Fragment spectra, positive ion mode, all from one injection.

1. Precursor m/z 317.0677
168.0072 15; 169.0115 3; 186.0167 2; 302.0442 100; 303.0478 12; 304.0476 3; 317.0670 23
Ion formula C16H13O7+; adduct and structure open. Class: Flavonoids. It comes off at 277 s.

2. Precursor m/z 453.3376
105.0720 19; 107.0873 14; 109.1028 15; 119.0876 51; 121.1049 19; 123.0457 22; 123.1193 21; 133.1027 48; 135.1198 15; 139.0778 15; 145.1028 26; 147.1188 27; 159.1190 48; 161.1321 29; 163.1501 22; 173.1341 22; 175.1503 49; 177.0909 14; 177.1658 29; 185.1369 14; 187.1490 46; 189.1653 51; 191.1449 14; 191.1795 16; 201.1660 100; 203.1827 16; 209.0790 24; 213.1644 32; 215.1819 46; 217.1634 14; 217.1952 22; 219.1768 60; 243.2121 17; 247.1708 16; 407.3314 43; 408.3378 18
Ion formula C30H45O3+; adduct and structure open. Class: Prenol lipids. It comes off at 364 s.
Peak assignments: 105.0720 C8H9+; 107.0873 C8H11+; 109.1028 C8H13+; 119.0876 C9H11+; 123.1193 C9H15+; 133.1027 C10H13+; 135.1198 C10H15+; 139.0778 C8H11O2+; 145.1028 C11H13+; 147.1188 C11H15+; 159.1190 C12H15+; 163.1501 C12H19+; 173.1341 C13H17+; 175.1503 C13H19+; 177.0909 C11H13O2+; 177.1658 C13H21+; 187.1490 C14H19+; 189.1653 C14H21+; 191.1449 C13H19O+; 191.1795 C14H23+; 201.1660 C15H21+; 203.1827 C15H23+; 213.1644 C16H21+; 215.1819 C16H23+; 217.1952 C16H25+; 219.1768 C15H23O+; 243.2121 C18H27+; 247.1708 C16H23O2+; 407.3314 C29H43O+ (loss of CH2O2)

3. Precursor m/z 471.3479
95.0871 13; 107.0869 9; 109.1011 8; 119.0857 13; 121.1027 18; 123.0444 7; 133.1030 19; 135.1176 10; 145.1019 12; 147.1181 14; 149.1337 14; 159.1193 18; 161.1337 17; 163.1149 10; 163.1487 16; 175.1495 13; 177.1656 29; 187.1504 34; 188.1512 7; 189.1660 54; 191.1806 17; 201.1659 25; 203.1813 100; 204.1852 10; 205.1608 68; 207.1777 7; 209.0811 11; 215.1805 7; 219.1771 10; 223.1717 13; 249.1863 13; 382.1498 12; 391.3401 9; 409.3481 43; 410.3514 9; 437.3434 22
Ion formula C30H47O4+; adduct and structure open. Class: Prenol lipids. It comes off at 429 s.
Peak assignments: 95.0871 C7H11+; 107.0869 C8H11+; 109.1011 C8H13+; 119.0857 C9H11+; 121.1027 C9H13+; 133.1030 C10H13+; 135.1176 C10H15+; 145.1019 C11H13+; 147.1181 C11H15+; 149.1337 C11H17+; 159.1193 C12H15+; 161.1337 C12H17+; 163.1149 C11H15O+; 163.1487 C12H19+; 175.1495 C13H19+; 177.1656 C13H21+; 187.1504 C14H19+; 189.1660 C14H21+; 191.1806 C14H23+; 201.1659 C15H21+; 203.1813 C15H23+; 205.1608 C14H21O+; 207.1777 C14H23O+; 215.1805 C16H23+; 219.1771 C15H23O+; 223.1717 C14H23O2+; 249.1863 C16H25O2+; 391.3401 C29H43+ (loss of CH4O4); 409.3481 C29H45O+ (loss of CH2O3)
Possible structures for C30H46O4 [M+H]+ (probability): Gypsogenin, CC1(C)CCC2(C(=O)O)CCC3(C)C(=CCC4C5(C)CCC(O)C(C)(C=O)C5CCC43C)C2C1 8%; 2-Hydroxy-3-oxo-12-oleanen-28-oic acid, CC1(C)CCC2(C(=O)O)CCC3(C)C(=CCC4C5(C)CC(O)C(=O)C(C)(C)C5CCC43C)C2C1 6%; Lantanolic acid, CC1(C)CCC2(C(=O)O)CCC3(C)C(=CCC4C56CCC(O)(OC5)C(C)(C)C6CCC43C)C2C1 3%; none of these 83%

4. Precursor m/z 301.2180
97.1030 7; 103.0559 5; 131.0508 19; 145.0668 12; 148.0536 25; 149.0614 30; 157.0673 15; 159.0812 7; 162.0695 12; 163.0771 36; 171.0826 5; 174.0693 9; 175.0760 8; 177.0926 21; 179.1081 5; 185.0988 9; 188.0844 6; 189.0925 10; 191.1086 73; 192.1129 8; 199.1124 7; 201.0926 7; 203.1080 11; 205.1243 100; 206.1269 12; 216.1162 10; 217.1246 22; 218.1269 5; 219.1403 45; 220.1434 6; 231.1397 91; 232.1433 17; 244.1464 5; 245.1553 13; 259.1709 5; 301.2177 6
Ion formula C20H29O2+; adduct and structure open. It comes off at 444 s.
Peak assignments: 97.1030 C7H13+; 103.0559 C8H7+; 131.0508 C9H7O+; 145.0668 C10H9O+; 149.0614 C9H9O2+; 157.0673 C11H9O+; 159.0812 C11H11O+; 163.0771 C10H11O2+; 171.0826 C12H11O+; 175.0760 C11H11O2+; 177.0926 C11H13O2+; 179.1081 C11H15O2+; 185.0988 C13H13O+; 189.0925 C12H13O2+; 191.1086 C12H15O2+; 199.1124 C14H15O+; 201.0926 C13H13O2+; 203.1080 C13H15O2+ (loss of C7H14); 205.1243 C13H17O2+ (loss of C7H12); 217.1246 C14H17O2+ (loss of C6H12); 219.1403 C14H19O2+ (loss of C6H10); 231.1397 C15H19O2+ (loss of C5H10); 245.1553 C16H21O2+ (loss of C4H8); 259.1709 C17H23O2+ (loss of C3H6); 301.2177 precursor
Possible structures for C20H28O2 [M+H]+ (probability): C=C(C)c1cc2c(c(OC)c1O)C1(C)CCCC(C)(C)C1C2 9%; COc1c(C(C)C)cc2c(c1O)C1=C(CC2)C(C)(C)CCC1 (in silico) 3%; none of these 88%

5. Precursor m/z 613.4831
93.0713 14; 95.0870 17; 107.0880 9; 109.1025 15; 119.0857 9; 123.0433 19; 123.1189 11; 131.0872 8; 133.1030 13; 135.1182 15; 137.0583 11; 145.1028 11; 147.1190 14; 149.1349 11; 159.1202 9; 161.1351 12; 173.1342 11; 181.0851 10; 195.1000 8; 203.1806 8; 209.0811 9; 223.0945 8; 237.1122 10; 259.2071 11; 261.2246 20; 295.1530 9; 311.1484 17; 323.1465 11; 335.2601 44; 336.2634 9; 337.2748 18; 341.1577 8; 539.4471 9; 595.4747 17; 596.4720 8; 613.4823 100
Likely formula C39H64O5 ([M+H]+, ion C39H65O5+). Class: Glycerolipids. It comes off at 569 s.
Peak assignments: 93.0713 C7H9+; 95.0870 C7H11+; 107.0880 C8H11+; 109.1025 C8H13+; 119.0857 C9H11+; 123.1189 C9H15+; 131.0872 C10H11+; 133.1030 C10H13+; 135.1182 C10H15+; 145.1028 C11H13+; 147.1190 C11H15+; 149.1349 C11H17+; 159.1202 C12H15+; 161.1351 C12H17+; 173.1342 C13H17+; 203.1806 C15H23+; 259.2071 C18H27O+; 261.2246 C18H29O+; 335.2601 C21H35O3+; 337.2748 C21H37O3+; 539.4471 C36H59O3+ (loss of C3H6O2); 595.4747 C39H63O4+ (loss of H2O); 613.4823 precursor

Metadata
Source given for the study: food metagenome
Mass spectrometer: maXis
Method: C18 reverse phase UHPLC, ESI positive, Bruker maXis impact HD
Material: not entered
Study: GFOP - Food - Beverage - Data set 1
